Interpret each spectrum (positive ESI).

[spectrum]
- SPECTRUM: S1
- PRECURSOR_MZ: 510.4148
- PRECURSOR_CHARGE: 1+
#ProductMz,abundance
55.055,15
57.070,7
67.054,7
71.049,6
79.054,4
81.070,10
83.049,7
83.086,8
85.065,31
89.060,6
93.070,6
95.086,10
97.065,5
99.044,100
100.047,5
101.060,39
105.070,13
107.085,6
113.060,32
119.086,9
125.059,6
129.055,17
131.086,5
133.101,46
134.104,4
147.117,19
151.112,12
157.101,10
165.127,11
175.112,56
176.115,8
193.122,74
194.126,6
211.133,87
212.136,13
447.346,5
Likely formula C30H52O5 ([M+NH4]+, ion C30H56NO5+). RT = 341 s.
Assigned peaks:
  447.346 C28H47O4+ (C2H9NO lost)
  211.133 C12H19O3+
  193.122 C12H17O2+
  175.112 C12H15O+
  165.127 C11H17O+
  157.101 C12H13+
  151.112 C10H15O+
  147.117 C11H15+
  133.101 C10H13+
  131.086 C10H11+
  129.055 C6H9O3+
  125.059 C7H9O2+
  119.086 C9H11+
  113.060 C6H9O2+
  107.085 C8H11+
  105.070 C8H9+
  101.060 C5H9O2+
  99.044 C5H7O2+
  97.065 C6H9O+
  95.086 C7H11+
  93.070 C7H9+
  85.065 C5H9O+
  83.086 C6H11+
  83.049 C5H7O+
  81.070 C6H9+
  79.054 C6H7+
  71.049 C4H7O+
  67.054 C5H7+
  57.070 C4H9+
  55.055 C4H7+

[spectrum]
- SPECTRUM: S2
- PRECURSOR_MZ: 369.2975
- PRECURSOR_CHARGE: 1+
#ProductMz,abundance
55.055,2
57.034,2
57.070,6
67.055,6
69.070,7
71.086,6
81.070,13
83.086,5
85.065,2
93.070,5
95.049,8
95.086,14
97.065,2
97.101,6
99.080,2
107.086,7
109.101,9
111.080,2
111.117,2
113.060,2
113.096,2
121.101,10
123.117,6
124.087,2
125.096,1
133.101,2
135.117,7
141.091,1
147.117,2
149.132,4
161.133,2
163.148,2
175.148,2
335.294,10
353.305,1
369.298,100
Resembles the [M+H-H2O]+ spectrum of MG 16:1 (m/z 311.2581); the precursor differs by +C3H6O. Ion formula C22H41O4+. The link is tentative. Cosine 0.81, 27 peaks. RT = 302 s.
Assigned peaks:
  369.298 C22H41O4+ precursor
  163.148 C12H19+
  149.132 C11H17+
  141.091 C8H13O2+
  135.117 C10H15+
  123.117 C9H15+
  113.096 C7H13O+
  111.117 C8H15+
  111.080 C7H11O+
  109.101 C8H13+
  107.086 C8H11+
  99.080 C6H11O+
  97.101 C7H13+
  97.065 C6H9O+
  95.086 C7H11+
  93.070 C7H9+
  85.065 C5H9O+
  83.086 C6H11+
  81.070 C6H9+
  71.086 C5H11+
  69.070 C5H9+
  67.055 C5H7+
  57.070 C4H9+
  57.034 C3H5O+
  55.055 C4H7+

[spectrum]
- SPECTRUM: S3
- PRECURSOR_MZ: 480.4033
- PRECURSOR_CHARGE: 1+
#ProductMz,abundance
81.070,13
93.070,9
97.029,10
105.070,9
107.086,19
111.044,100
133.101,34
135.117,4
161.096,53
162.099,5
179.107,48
Likely formula C29H50O4 ([M+NH4]+, ion C29H54NO4+). RT = 360 s.
Assigned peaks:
  179.107 C11H15O2+
  161.096 C11H13O+
  135.117 C10H15+
  133.101 C10H13+
  111.044 C6H7O2+
  107.086 C8H11+
  105.070 C8H9+
  97.029 C5H5O2+
  93.070 C7H9+
  81.070 C6H9+

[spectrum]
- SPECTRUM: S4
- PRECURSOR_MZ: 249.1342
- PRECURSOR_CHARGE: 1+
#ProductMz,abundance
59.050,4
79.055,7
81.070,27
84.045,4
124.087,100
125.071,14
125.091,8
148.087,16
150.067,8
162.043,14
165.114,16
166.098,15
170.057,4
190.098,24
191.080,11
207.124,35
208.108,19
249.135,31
Composition C12H17N4O2+; not identified further. Another ion of the same compound would help confirm this. RT = 381 s.
Assigned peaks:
  249.135 C12H17N4O2+ precursor
  208.108 C10H14N3O2+ (C2H3N lost)
  207.124 C10H15N4O+ (C2H2O lost)
  190.098 C10H12N3O+ (C2H5NO lost)
  166.098 C8H12N3O+ (C4H5NO lost)
  165.114 C8H13N4+ (C4H4O2 lost)
  162.043 C8H6N2O2+•
  150.067 C7H8N3O+ (C5H9NO lost)
  148.087 C8H10N3+
  125.071 C6H9N2O+
  124.087 C6H10N3+
  84.045 C4H6NO+
  81.070 C6H9+
  79.055 C6H7+
  59.050 C3H7O+

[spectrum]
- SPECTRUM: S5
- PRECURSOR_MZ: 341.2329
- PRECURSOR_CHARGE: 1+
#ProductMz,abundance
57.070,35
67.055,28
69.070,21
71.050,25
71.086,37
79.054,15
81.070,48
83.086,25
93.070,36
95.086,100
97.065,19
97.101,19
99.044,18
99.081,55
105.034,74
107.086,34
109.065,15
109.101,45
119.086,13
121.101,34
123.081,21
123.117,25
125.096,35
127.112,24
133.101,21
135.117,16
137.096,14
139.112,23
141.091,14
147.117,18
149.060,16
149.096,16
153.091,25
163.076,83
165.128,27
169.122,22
Likely formula C19H32O5 ([M+H]+, ion C19H33O5+). RT = 237 s.
Assigned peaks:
  169.122 C10H17O2+
  165.128 C11H17O+
  163.076 C10H11O2+
  153.091 C9H13O2+
  149.096 C10H13O+
  149.060 C9H9O2+
  147.117 C11H15+
  141.091 C8H13O2+
  139.112 C9H15O+
  137.096 C9H13O+
  135.117 C10H15+
  133.101 C10H13+
  127.112 C8H15O+
  123.117 C9H15+
  119.086 C9H11+
  109.101 C8H13+
  109.065 C7H9O+
  107.086 C8H11+
  105.034 C7H5O+
  99.081 C6H11O+
  99.044 C5H7O2+
  97.101 C7H13+
  97.065 C6H9O+
  95.086 C7H11+
  93.070 C7H9+
  83.086 C6H11+
  81.070 C6H9+
  79.054 C6H7+
  71.086 C5H11+
  71.050 C4H7O+
  69.070 C5H9+
  67.055 C5H7+
  57.070 C4H9+

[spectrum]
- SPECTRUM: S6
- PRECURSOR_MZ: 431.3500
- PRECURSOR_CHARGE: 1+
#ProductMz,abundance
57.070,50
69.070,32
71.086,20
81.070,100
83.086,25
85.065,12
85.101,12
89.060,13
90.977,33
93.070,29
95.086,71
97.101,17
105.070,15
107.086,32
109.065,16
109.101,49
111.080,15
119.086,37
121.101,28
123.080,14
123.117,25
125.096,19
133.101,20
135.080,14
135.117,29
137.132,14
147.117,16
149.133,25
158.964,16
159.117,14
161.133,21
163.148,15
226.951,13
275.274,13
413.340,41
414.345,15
Composition C28H47O3+; not identified further. Likely class: Steroids and steroid derivatives. RT = 312 s.
Assigned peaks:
  413.340 C28H45O2+ (H2O lost)
  275.274 C20H35+
  163.148 C12H19+
  161.133 C12H17+
  159.117 C12H15+
  149.133 C11H17+
  147.117 C11H15+
  137.132 C10H17+
  135.117 C10H15+
  135.080 C9H11O+
  133.101 C10H13+
  123.117 C9H15+
  119.086 C9H11+
  111.080 C7H11O+
  109.101 C8H13+
  109.065 C7H9O+
  107.086 C8H11+
  105.070 C8H9+
  97.101 C7H13+
  95.086 C7H11+
  93.070 C7H9+
  85.101 C6H13+
  85.065 C5H9O+
  83.086 C6H11+
  81.070 C6H9+
  71.086 C5H11+
  69.070 C5H9+
  57.070 C4H9+

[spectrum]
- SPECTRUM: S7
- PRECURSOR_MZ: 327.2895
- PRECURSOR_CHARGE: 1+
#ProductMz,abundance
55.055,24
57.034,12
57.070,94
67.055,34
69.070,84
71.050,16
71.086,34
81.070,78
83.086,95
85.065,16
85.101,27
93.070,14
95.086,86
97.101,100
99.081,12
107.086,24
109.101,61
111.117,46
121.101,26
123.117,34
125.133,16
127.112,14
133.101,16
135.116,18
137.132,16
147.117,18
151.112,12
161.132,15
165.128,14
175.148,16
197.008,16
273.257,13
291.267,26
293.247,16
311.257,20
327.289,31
Composition C20H39O3+; not identified further. RT = 298 s.
Assigned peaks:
  327.289 C20H39O3+ precursor
  311.257 C19H35O3+ (CH4 lost)
  293.247 C19H33O2+ (CH6O lost)
  291.267 C20H35O+ (2 H2O lost)
  273.257 C20H33+ (3 H2O lost)
  175.148 C13H19+
  165.128 C11H17O+
  161.132 C12H17+
  151.112 C10H15O+
  147.117 C11H15+
  137.132 C10H17+
  135.116 C10H15+
  133.101 C10H13+
  127.112 C8H15O+
  125.133 C9H17+
  123.117 C9H15+
  111.117 C8H15+
  109.101 C8H13+
  107.086 C8H11+
  99.081 C6H11O+
  97.101 C7H13+
  95.086 C7H11+
  93.070 C7H9+
  85.101 C6H13+
  85.065 C5H9O+
  83.086 C6H11+
  81.070 C6H9+
  71.086 C5H11+
  71.050 C4H7O+
  69.070 C5H9+
  67.055 C5H7+
  57.070 C4H9+
  57.034 C3H5O+
  55.055 C4H7+

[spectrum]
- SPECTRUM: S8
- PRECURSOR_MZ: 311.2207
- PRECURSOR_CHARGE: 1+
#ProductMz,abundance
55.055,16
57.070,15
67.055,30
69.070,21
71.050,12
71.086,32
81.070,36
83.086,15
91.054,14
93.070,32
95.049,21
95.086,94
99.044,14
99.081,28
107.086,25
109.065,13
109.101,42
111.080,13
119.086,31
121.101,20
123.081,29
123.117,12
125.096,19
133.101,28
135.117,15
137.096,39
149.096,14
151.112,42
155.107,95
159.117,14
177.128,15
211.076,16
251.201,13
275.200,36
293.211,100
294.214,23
Level 3: related to the [M+H-H2O]+ ion of 8-hydroxy-8-(3-octyloxiran-2-yl)octanoic acid, CCCCCCCCC1OC1C(O)CCCCCCC(=O)O, with +O -H2 (+13.9793 Da). Ion formula C18H31O4+. The formula is firmer than the structure. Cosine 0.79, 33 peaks. RT = 229 s.
Assigned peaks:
  293.211 C18H29O3+ (H2O lost)
  275.200 C18H27O2+ (2 H2O lost)
  159.117 C12H15+
  155.107 C9H15O2+
  151.112 C10H15O+
  149.096 C10H13O+
  137.096 C9H13O+
  135.117 C10H15+
  123.117 C9H15+
  119.086 C9H11+
  111.080 C7H11O+
  109.101 C8H13+
  109.065 C7H9O+
  107.086 C8H11+
  99.081 C6H11O+
  99.044 C5H7O2+
  95.086 C7H11+
  95.049 C6H7O+
  93.070 C7H9+
  83.086 C6H11+
  81.070 C6H9+
  71.086 C5H11+
  71.050 C4H7O+
  69.070 C5H9+
  67.055 C5H7+
  57.070 C4H9+
  55.055 C4H7+

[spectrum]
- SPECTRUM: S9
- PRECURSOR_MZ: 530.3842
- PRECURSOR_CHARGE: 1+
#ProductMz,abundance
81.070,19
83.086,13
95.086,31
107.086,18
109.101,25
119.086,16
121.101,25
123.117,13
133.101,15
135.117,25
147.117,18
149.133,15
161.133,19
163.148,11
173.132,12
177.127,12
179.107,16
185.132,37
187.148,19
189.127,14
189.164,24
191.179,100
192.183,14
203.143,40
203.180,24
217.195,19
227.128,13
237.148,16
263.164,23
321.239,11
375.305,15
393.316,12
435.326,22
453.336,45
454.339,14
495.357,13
Likely formula C32H48O5 ([M+NH4]+, ion C32H52NO5+). RT = 316 s.
Assigned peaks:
  453.336 C30H45O3+ (C2H7NO2 lost)
  435.326 C30H43O2+ (C2H9NO3 lost)
  393.316 C28H41O+
  263.164 C16H23O3+
  237.148 C14H21O3+
  227.128 C12H19O4+
  217.195 C16H25+
  203.180 C15H23+
  203.143 C14H19O+
  191.179 C14H23+
  189.164 C14H21+
  189.127 C13H17O+
  187.148 C14H19+
  185.132 C14H17+
  179.107 C11H15O2+
  177.127 C12H17O+
  173.132 C13H17+
  163.148 C12H19+
  161.133 C12H17+
  149.133 C11H17+
  147.117 C11H15+
  135.117 C10H15+
  133.101 C10H13+
  123.117 C9H15+
  119.086 C9H11+
  109.101 C8H13+
  107.086 C8H11+
  95.086 C7H11+
  83.086 C6H11+
  81.070 C6H9+

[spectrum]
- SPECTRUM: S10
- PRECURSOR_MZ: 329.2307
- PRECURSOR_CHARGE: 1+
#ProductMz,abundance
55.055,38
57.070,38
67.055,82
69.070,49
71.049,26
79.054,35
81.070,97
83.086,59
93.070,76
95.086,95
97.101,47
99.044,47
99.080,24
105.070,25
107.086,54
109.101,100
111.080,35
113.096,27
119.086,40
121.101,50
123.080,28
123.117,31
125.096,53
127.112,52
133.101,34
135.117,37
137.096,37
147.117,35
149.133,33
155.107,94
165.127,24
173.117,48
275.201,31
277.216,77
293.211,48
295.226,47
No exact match. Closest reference: FA 18:2;O ([M+H]+ 297.2424), shifted by +31.9898 (+O2). That gives C18H32O5 ([M+H]+). The scaffold is a hypothesis. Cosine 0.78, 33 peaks. RT = 217 s.
Assigned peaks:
  293.211 C18H29O3+ (2 H2O lost)
  275.201 C18H27O2+ (3 H2O lost)
  155.107 C9H15O2+
  149.133 C11H17+
  147.117 C11H15+
  135.117 C10H15+
  133.101 C10H13+
  123.117 C9H15+
  119.086 C9H11+
  111.080 C7H11O+
  109.101 C8H13+
  107.086 C8H11+
  105.070 C8H9+
  99.080 C6H11O+
  99.044 C5H7O2+
  97.101 C7H13+
  95.086 C7H11+
  93.070 C7H9+
  83.086 C6H11+
  81.070 C6H9+
  79.054 C6H7+
  71.049 C4H7O+
  69.070 C5H9+
  67.055 C5H7+
  57.070 C4H9+
  55.055 C4H7+

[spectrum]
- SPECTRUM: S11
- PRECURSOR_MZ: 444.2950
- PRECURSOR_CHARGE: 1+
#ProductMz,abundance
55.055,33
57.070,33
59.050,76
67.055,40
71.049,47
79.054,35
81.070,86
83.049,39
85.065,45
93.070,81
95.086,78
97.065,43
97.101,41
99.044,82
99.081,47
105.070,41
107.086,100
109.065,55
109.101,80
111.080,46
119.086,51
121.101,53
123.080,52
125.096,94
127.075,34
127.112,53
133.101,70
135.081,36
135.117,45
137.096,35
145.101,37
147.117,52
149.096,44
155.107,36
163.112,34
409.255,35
Composition C23H42NO7+; not identified further. RT = 221 s.
Assigned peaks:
  163.112 C11H15O+
  155.107 C9H15O2+
  149.096 C10H13O+
  147.117 C11H15+
  145.101 C11H13+
  137.096 C9H13O+
  135.117 C10H15+
  135.081 C9H11O+
  133.101 C10H13+
  127.112 C8H15O+
  127.075 C7H11O2+
  119.086 C9H11+
  111.080 C7H11O+
  109.101 C8H13+
  109.065 C7H9O+
  107.086 C8H11+
  105.070 C8H9+
  99.081 C6H11O+
  99.044 C5H7O2+
  97.101 C7H13+
  97.065 C6H9O+
  95.086 C7H11+
  93.070 C7H9+
  85.065 C5H9O+
  83.049 C5H7O+
  81.070 C6H9+
  79.054 C6H7+
  71.049 C4H7O+
  67.055 C5H7+
  59.050 C3H7O+
  57.070 C4H9+
  55.055 C4H7+

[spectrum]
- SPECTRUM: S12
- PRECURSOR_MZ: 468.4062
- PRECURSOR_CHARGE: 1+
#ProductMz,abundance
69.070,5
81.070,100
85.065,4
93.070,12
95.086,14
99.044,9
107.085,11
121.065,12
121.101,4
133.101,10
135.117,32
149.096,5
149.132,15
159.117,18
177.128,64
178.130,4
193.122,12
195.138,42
Likely formula C28H50O4 ([M+NH4]+, ion C28H54NO4+). RT = 354 s.
Assigned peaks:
  195.138 C12H19O2+
  193.122 C12H17O2+
  177.128 C12H17O+
  159.117 C12H15+
  149.132 C11H17+
  149.096 C10H13O+
  135.117 C10H15+
  133.101 C10H13+
  121.065 C8H9O+
  107.085 C8H11+
  99.044 C5H7O2+
  95.086 C7H11+
  93.070 C7H9+
  85.065 C5H9O+
  81.070 C6H9+
  69.070 C5H9+

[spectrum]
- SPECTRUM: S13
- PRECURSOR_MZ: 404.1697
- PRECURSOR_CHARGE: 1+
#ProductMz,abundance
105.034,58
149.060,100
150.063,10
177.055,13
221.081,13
Likely formula C21H22O7 ([M+NH4]+, ion C21H26NO7+). RT = 244 s.
Assigned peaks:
  221.081 C12H13O4+
  177.055 C10H9O3+
  149.060 C9H9O2+
  105.034 C7H5O+
Structure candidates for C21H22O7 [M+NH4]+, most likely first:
  0.44 O=C(OCCOCCOCCOC(=O)c1ccccc1)C(=O)c1ccccc1
  0.08 CC(OC(=O)c1ccccc1)C(=O)OCCOCCOC(=O)c1ccccc1 (in silico)
  0.48 none of these

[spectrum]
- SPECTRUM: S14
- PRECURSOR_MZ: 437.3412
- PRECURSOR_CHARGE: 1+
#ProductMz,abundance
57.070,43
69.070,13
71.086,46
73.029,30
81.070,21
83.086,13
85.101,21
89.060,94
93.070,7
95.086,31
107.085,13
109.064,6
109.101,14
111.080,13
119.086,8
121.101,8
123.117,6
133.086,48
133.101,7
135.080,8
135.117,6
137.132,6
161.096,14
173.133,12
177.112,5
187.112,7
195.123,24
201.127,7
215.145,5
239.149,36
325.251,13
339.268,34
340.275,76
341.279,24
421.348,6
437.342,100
Composition C30H45O2+; not identified further. Another ion of the same compound would help confirm this. RT = 328 s.
Assigned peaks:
  437.342 C30H45O2+ precursor
  340.275 C24H36O+•
  339.268 C24H35O+ (C6H10O lost)
  325.251 C23H33O+
  201.127 C14H17O+
  187.112 C13H15O+
  173.133 C13H17+
  161.096 C11H13O+
  137.132 C10H17+
  135.117 C10H15+
  135.080 C9H11O+
  133.101 C10H13+
  123.117 C9H15+
  119.086 C9H11+
  111.080 C7H11O+
  109.101 C8H13+
  109.064 C7H9O+
  107.085 C8H11+
  95.086 C7H11+
  93.070 C7H9+
  85.101 C6H13+
  83.086 C6H11+
  81.070 C6H9+
  73.029 C3H5O2+
  71.086 C5H11+
  69.070 C5H9+
  57.070 C4H9+

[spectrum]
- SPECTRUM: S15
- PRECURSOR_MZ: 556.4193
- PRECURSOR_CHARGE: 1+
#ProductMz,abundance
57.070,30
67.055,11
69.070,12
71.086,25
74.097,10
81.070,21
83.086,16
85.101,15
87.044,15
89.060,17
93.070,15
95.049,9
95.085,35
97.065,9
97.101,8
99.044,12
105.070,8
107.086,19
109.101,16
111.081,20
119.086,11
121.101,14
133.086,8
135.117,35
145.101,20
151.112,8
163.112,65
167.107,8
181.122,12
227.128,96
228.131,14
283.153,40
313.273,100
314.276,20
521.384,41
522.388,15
Likely formula C31H54O7 ([M+NH4]+, ion C31H58NO7+). Likely class: Glycerolipids. RT = 331 s.
Assigned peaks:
  521.384 C31H53O6+ (H2O + NH3 lost)
  313.273 C19H37O3+
  283.153 C15H23O5+
  227.128 C12H19O4+
  181.122 C11H17O2+
  167.107 C10H15O2+
  163.112 C11H15O+
  151.112 C10H15O+
  145.101 C11H13+
  135.117 C10H15+
  119.086 C9H11+
  111.081 C7H11O+
  109.101 C8H13+
  107.086 C8H11+
  105.070 C8H9+
  99.044 C5H7O2+
  97.101 C7H13+
  97.065 C6H9O+
  95.085 C7H11+
  95.049 C6H7O+
  93.070 C7H9+
  87.044 C4H7O2+
  85.101 C6H13+
  83.086 C6H11+
  81.070 C6H9+
  71.086 C5H11+
  69.070 C5H9+
  67.055 C5H7+
  57.070 C4H9+

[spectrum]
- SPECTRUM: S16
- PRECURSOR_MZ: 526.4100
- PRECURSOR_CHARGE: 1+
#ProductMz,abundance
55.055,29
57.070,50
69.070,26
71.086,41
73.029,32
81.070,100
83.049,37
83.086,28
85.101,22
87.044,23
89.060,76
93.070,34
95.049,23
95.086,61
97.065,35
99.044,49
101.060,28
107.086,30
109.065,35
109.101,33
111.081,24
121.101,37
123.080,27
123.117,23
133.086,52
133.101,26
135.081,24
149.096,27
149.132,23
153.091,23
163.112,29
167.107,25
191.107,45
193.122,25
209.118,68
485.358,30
Likely formula C30H52O6 ([M+NH4]+, ion C30H56NO6+). RT = 328 s.
Assigned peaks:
  209.118 C12H17O3+
  193.122 C12H17O2+
  191.107 C12H15O2+
  167.107 C10H15O2+
  163.112 C11H15O+
  153.091 C9H13O2+
  149.132 C11H17+
  149.096 C10H13O+
  135.081 C9H11O+
  133.101 C10H13+
  123.117 C9H15+
  111.081 C7H11O+
  109.101 C8H13+
  109.065 C7H9O+
  107.086 C8H11+
  101.060 C5H9O2+
  99.044 C5H7O2+
  97.065 C6H9O+
  95.086 C7H11+
  95.049 C6H7O+
  93.070 C7H9+
  87.044 C4H7O2+
  85.101 C6H13+
  83.086 C6H11+
  83.049 C5H7O+
  81.070 C6H9+
  73.029 C3H5O2+
  71.086 C5H11+
  69.070 C5H9+
  57.070 C4H9+
  55.055 C4H7+

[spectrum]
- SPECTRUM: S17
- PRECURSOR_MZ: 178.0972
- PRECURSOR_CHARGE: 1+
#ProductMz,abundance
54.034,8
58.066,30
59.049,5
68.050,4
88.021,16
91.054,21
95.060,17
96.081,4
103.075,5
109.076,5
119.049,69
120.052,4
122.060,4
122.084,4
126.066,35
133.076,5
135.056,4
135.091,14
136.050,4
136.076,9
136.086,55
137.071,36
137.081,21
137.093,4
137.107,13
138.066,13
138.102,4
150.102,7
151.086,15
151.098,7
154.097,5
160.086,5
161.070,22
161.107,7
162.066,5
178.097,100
Composition C9H12N3O+; not identified further. RT = 384 s.
Assigned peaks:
  178.097 C9H12N3O+ precursor
  162.066 C8H8N3O+ (CH4 lost)
  161.070 C9H9N2O+ (NH3 lost)
  160.086 C9H10N3+ (H2O lost)
  151.086 C8H11N2O+ (HCN lost)
  150.102 C8H12N3+ (CO lost)
  138.066 C6H8N3O+ (C3H4 lost)
  137.071 C7H9N2O+ (C2H3N lost)
  136.086 C7H10N3+ (C2H2O lost)
  136.076 C8H10NO+ (CH2N2 lost)
  136.050 C6H6N3O+ (C3H6 lost)
  135.091 C8H11N2+ (HNCO lost)
  135.056 C7H7N2O+ (C2H5N lost)
  133.076 C8H9N2+ (CH3NO lost)
  126.066 C5H8N3O+ (C4H4 lost)
  122.060 C7H8NO+ (C2H4N2 lost)
  119.049 C8H7O+ (CH5N3 lost)
  109.076 C6H9N2+ (C3H3NO lost)
  96.081 C6H10N+ (C3H2N2O lost)
  95.060 C5H7N2+ (C4H5NO lost)
  91.054 C7H7+ (C2H5N3O lost)
  68.050 C4H6N+
  59.049 C3H7O+
  58.066 C3H8N+
  54.034 C3H4N+

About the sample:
Source: Homo sapiens
MS platform: Q Exactive
Time: day 3
Extract: ethanol-water (9:1)
Material: arm skin swab
Method: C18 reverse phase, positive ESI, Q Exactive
